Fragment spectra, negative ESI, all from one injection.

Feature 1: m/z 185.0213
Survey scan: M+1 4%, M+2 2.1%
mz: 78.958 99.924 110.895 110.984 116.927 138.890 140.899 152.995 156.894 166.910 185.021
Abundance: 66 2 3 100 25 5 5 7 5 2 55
assignment: [O3P-] - - [CH4O4P-] - - - [C3H6O5P-] - - [C4H10O6P- (precursor)]
-> Ion formula C4H10O6P-; adduct and structure open. Class: Organic phosphoric acids and derivatives. (p = 1.00). It comes off at 1.4 min. CE 40.

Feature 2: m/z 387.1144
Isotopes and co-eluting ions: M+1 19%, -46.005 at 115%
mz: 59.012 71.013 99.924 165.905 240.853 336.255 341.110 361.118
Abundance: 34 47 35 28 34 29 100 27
assignment: [C2H3O2-] [C3H3O2-] - - - - [C12H21O11-] -
-> Ion formula C13H23O13-; adduct and structure open. (p = 1.00). It comes off at 1.5 min. CE 40.

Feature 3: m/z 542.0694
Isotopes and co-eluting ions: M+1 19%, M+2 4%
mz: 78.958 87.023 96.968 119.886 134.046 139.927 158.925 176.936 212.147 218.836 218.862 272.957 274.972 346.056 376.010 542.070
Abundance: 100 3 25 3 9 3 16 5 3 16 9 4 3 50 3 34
assignment: [O3P-] - [H2O4P-] - - - - - - - - - - - - [C15H22N5O13P2- (precursor)]
-> Likely formula C15H23N5O13P2 ([M-H]-, ion C15H22N5O13P2-). Class: Purine nucleotides. (p = 0.97). It comes off at 1.5 min. CE 40.

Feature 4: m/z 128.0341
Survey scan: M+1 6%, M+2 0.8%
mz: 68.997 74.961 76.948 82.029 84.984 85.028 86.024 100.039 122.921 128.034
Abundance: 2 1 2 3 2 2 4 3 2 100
assignment: [C3HO2-] - - [C4H4NO-] - [C4H5O2-] [C3H4NO2-] [C4H6NO2-] - [C5H6NO3- (precursor)]
-> Ion formula C5H6NO3-; adduct and structure open. (p = 0.90). It comes off at 2.2 min. CE 40.

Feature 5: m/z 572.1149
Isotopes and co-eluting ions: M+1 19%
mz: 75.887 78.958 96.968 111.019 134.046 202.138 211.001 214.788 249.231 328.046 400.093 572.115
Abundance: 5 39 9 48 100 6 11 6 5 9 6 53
assignment: - [O3P-] [H2O4P-] [C4H3N2O2-] - - - - - - - [C19H23N7O12P- (precursor)]
-> Likely formula C19H24N7O12P ([M-H]-, ion C19H23N7O12P-). (p = 0.96). It comes off at 4.8 min. CE 40.
Ranked candidates for C19H24N7O12P [M-H]-: Nc1ncnc2c1ncn2C1OC(CO)C(OP(=O)(O)OCC2OC(n3ccc(=O)[nH]c3=O)C(O)C2O)C1O (48%); Uridylyladenosine, Nc1ncnc2c1ncn2C1OC(COP(=O)(O)OC2C(CO)OC(n3ccc(=O)[nH]c3=O)C2O)C(O)C1O (15%); Nc1ncnc2c1ncn2C1OC(CO)C(O)C1OP(=O)(O)OCC1OC(n2ccc(=O)[nH]c2=O)C(O)C1O (7%); Nc1ncnc2c1ncn2C1OC(COP(=O)(O)OC2C(O)C(CO)OC2n2ccc(O)nc2=O)C(O)C1O (5%); not listed (25%)

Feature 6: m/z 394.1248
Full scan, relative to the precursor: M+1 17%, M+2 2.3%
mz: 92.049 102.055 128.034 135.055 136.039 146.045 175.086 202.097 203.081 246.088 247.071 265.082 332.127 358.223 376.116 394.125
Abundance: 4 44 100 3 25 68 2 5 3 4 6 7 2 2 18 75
assignment: - [C4H8NO2-] [C5H6NO3-] - [C7H6NO2-] [C5H8NO4-] - [C11H12N3O-] - - [C12H11N2O4-] [C12H13N2O5-] - - [C17H18N3O7-] [C17H20N3O8- (precursor)]
-> Likely formula C17H21N3O8 ([M-H]-, ion C17H20N3O8-). Class: Carboxylic acids and derivatives. (p = 0.99). It comes off at 4.9 min. CE 40.
Ranked candidates for C17H21N3O8 [M-H]-: Nc1ccc(C(=O)NC(CCC(=O)O)C(=O)NC(CCC(=O)O)C(=O)O)cc1 (8%); Nc1ccc(C(=O)NC(CCC(=O)NC(CCC(=O)O)C(=O)O)C(=O)O)cc1 (in silico) (7%); not listed (85%)

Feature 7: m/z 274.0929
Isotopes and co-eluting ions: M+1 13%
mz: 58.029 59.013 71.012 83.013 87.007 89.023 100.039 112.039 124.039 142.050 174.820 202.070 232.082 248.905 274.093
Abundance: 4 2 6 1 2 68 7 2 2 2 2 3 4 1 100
assignment: [C2H4NO-] - [C3H3O2-] - - [C3H5O3-] [C4H6NO2-] - - - - [C8H12NO5-] [C9H14NO6-] - [C11H16NO7- (precursor)]
-> Ion formula C11H16NO7-; adduct and structure open. (p = 1.00). It comes off at 4.9 min. CE 40.

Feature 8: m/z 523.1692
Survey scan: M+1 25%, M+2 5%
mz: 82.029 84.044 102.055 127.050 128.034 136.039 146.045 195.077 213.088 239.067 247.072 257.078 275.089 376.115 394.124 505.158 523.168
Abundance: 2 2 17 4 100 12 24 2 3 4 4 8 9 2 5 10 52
assignment: - - [C4H8NO2-] - [C5H6NO3-] [C7H6NO2-] [C5H8NO4-] - - [C10H11N2O5-] - [C10H13N2O6-] [C10H15N2O7-] - [C17H20N3O8-] [C22H25N4O10-] [C22H27N4O11- (precursor)]
-> Likely formula C22H28N4O11 ([M-H]-, ion C22H27N4O11-). (p = 0.93). It comes off at 4.9 min. CE 40.
Ranked candidates for C22H28N4O11 [M-H]-: Nc1ccc(C(=O)NC(CCC(=O)NC(CCC(=O)NC(CCC(=O)O)C(=O)O)C(=O)O)C(=O)O)cc1 (49%); Nc1ccc(C(=O)NC(CCC(=O)O)C(=O)NC(CCC(=O)O)C(=O)NC(CCC(=O)O)C(=O)O)cc1 (3%); not listed (48%)

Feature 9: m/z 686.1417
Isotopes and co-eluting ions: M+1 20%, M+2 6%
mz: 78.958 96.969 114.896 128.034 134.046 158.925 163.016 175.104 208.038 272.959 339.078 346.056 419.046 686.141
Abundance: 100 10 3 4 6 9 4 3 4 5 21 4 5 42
assignment: [O3P- metaphosphate] [H2O4P- dihydrogen phosphate] - [C5H6NO3-] - - - - - - - - - [C21H34N7O13P2S- (precursor)]
-> 3'-Dephosphocoenzyme A, CC(C)(COP(=O)(O)OP(=O)(O)OCC1OC(n2cnc3c(N)ncnc32)C(O)C1O)C(O)C(=O)NCCC(=O)NCCS; C21H35N7O13P2S, [M-H]-. No standard was run. (p = 0.97). It comes off at 5.0 min. CE 40.
Ranked candidates for C21H35N7O13P2S [M-H]-: 3'-Dephosphocoenzyme A, CC(C)(COP(=O)(O)OP(=O)(O)OCC1OC(n2cnc3c(N)ncnc32)C(O)C1O)C(O)C(=O)NCCC(=O)NCCS (97%); not listed (3%)

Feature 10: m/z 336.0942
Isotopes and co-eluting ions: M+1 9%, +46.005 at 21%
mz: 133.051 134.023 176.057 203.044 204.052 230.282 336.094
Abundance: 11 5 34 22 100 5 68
assignment: - - - - [C8H6N5O2-] - [C13H14N5O6- (precursor)]
-> Likely formula C13H15N5O6 ([M-H]-, ion C13H14N5O6-). (p = 0.98). It comes off at 5.1 min. CE 40.

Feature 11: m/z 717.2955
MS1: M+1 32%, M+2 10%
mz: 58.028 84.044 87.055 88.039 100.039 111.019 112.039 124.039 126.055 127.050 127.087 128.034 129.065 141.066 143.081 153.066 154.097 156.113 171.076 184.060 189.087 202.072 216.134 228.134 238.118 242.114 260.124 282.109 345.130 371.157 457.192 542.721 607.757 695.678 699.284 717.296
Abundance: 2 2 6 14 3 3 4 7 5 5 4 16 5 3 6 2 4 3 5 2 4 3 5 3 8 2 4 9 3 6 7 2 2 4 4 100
assignment: - [C4H6NO-] [C3H7N2O-] [C3H6NO2-] - [C4H3N2O2-] [C5H6NO2-] - [C6H8NO2-] [C5H7N2O2-] [C6H11N2O-] [C5H6NO3-] [C5H9N2O2-] [C6H9N2O2-] - [C7H9N2O2-] [C7H12N3O-] [C7H14N3O-] [C7H11N2O3-] [C8H10NO4-] [C7H13N2O4-] - [C9H18N3O3-] [C10H18N3O3-] [C11H16N3O3-] [C10H16N3O4-] [C10H18N3O5-] [C12H16N3O5-] - - - - - - [C29H43N6O14-] [C29H45N6O15- (precursor)]
-> Likely formula C29H46N6O15 ([M-H]-, ion C29H45N6O15-). (p = 0.90). It comes off at 5.1 min. CE 40.

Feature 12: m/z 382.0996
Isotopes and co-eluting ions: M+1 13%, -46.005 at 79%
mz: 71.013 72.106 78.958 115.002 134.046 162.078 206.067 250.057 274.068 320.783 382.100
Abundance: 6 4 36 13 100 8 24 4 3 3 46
assignment: [C3H3O2-] - - [C4H3O4- from *C(CC(=O)O)C(=O)O] - - [C8H8N5O2-] [C9H8N5O4- from *n1cnc2c(NC(CC(=O)O)C(=O)O)ncnc21] - - [C14H16N5O8- (precursor)]
-> Putatively S-N6-succinyladenosine (C14H17N5O8, [M-H]-): O=C(O)CC(Nc1ncnc2c1ncn2C1OC(CO)C(O)C1O)C(=O)O. It comes off at 5.1 min. CE 40.

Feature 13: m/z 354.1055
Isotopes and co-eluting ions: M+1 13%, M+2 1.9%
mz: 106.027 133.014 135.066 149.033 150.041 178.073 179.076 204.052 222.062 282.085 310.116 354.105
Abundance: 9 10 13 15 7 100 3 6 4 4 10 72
assignment: - - - - - [C7H8N5O-] - - [C8H8N5O3-] - [C12H16N5O5-] [C13H16N5O7- (precursor)]
-> Likely formula C13H17N5O7 ([M-H]-, ion C13H16N5O7-). (p = 1.00). It comes off at 5.1 min. CE 40.
Ranked candidates for C13H17N5O7 [M-H]-: CC(Nc1nc(O)c2ncn(C3OC(CO)C(O)C3O)c2n1)C(=O)O (17%); CC(C(=O)O)C12N=CN(C3OC(CO)C(O)C3O)C1=NC(=N)NC2=O (3%); not listed (80%)

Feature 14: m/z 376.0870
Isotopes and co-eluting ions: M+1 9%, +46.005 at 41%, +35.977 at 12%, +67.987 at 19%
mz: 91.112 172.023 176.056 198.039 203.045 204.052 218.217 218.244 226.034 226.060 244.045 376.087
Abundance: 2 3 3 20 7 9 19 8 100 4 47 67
assignment: - - - - - - - - - - [C8H7N5NaO3-] [C13H15N5NaO7- (precursor)]
-> Likely formula C13H17N5O7 ([M+Na-2H]-, ion C13H15N5NaO7-). Another ion of the same compound would help confirm this. (p = 0.93). It comes off at 5.1 min. CE 40.

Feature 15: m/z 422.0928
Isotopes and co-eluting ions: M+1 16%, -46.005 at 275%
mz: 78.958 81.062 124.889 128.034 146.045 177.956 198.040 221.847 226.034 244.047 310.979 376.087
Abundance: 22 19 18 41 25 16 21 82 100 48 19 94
assignment: - - - [C5H6NO3-] - - - - - - - [C13H15N5NaO7-]
-> Ion formula C14H17N5NaO9-; adduct and structure open. Another ion of the same compound would help confirm this. (p = 0.92). It comes off at 5.1 min. CE 40.

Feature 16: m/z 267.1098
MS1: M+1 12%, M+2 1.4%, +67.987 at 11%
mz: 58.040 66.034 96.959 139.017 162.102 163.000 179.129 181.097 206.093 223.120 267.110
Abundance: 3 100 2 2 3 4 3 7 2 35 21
assignment: - [C4H4N-] - - - - - [C9H13N2O2-] - [C10H15N4O2-] [C11H15N4O4- (precursor)]
-> Likely formula C11H16N4O4 ([M-H]-, ion C11H15N4O4-). (p = 0.86). It comes off at 5.1 min. CE 40.

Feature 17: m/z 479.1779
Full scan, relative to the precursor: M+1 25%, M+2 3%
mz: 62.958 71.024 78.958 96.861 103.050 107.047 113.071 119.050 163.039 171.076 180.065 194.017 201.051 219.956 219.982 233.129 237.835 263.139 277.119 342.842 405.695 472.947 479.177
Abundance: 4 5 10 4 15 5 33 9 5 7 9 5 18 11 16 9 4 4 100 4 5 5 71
assignment: - [C2H3N2O-] - - [C3H7N2O2-] [C2H7N2O3-] [C5H9N2O-] [C8H7O-] [C9H7O3-] [C7H11N2O3-] [C9H10NO3-] - [C7H9N2O5-] - [C4H2N3O8-] [C13H17N2O2-] - [C14H19N2O3-] [C14H17N2O4-] - - - [C21H27N4O9- (precursor)]
-> Likely formula C21H28N4O9 ([M-H]-, ion C21H27N4O9-). (p = 0.97). It comes off at 5.1 min. CE 40.
Ranked candidates for C21H28N4O9 [M-H]-: NC(CO)C(=O)NC(CC(=O)O)C(=O)N1CCCC1C(=O)NC(Cc1ccc(O)cc1)C(=O)O (in silico) (17%); not listed (83%)

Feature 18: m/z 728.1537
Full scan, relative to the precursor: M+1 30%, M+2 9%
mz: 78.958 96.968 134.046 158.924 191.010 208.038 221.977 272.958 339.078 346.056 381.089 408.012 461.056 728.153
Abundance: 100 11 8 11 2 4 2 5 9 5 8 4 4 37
assignment: [O3P-] [H2O4P-] - - - - - - - - - - - [C23H36N7O14P2S- (precursor)]
-> Likely formula C23H37N7O14P2S ([M-H]-, ion C23H36N7O14P2S-). (p = 0.97). It comes off at 5.2 min. CE 40.
Ranked candidates for C23H37N7O14P2S [M-H]-: 3'-dephospho-acetyl-coenzyme A, CC(=O)SCCNC(=O)CCNC(=O)C(O)C(C)(C)COP(=O)(O)OP(=O)(O)OCC1OC(n2cnc3c(N)ncnc32)C(O)C1O (43%); not listed (57%)

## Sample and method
Sample origin: Edwardsiella tarda
Mass spectrometer: Agilent 6470A
Sample metadata: time: 5 h; medium: M9 minimal medium; material: Bacterial cells; treatment: exogenous L-arginine; strain: ATCC 15947; sample source: Wild-type
Dataset: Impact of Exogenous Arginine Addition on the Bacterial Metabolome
